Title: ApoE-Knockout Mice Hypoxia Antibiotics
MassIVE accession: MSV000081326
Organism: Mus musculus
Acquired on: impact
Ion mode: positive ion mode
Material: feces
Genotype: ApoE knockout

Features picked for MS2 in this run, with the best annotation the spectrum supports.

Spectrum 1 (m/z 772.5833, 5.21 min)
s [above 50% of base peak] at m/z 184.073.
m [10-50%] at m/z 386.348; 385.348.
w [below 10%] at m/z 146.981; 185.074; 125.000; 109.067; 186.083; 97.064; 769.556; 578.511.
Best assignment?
C43H83NO8P+; most likely C43H82NO8P as [M+H]+. No structure assigned. Class: Glycerophospholipids. (p = 0.99).
Assigned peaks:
- 184.073 C5H15NO4P+

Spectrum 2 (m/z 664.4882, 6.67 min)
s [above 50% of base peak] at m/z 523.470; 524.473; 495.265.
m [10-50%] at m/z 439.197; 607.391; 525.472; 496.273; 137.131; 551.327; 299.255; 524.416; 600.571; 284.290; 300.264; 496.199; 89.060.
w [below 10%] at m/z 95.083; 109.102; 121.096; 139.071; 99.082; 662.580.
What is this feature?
Lipid: PE 30:0 (C35H70NO8P, [M+H]+).
Assigned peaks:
- 137.131 C10H17+
- 523.470 C33H63O4+

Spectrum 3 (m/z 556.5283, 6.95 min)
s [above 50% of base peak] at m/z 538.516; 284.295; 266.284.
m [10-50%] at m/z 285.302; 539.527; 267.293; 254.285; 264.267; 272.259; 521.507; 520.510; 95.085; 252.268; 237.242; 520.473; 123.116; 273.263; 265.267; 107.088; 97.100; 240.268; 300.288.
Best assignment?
Tentative: Cer 34:0;O3 (C34H69NO4, [M+H]+). Class: ceramide.
Assigned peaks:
- 95.085 C7H11+
- 97.100 C7H13+
- 123.116 C9H15+
- 240.268 C16H34N+
- 266.284 C18H36N+
- 284.295 C18H38NO+
- 538.516 C34H68NO3+ loss of H2O

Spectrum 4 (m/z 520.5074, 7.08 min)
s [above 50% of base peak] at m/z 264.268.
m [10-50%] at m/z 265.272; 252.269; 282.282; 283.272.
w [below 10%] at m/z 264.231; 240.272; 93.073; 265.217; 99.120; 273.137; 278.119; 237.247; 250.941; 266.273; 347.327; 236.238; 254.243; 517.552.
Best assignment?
Level 3: Cer 18:1;O2/16:0 | C34H67NO3 | [M+H-H2O]+.
Assigned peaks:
- 264.231 C17H30NO+
- 264.268 C18H34N+
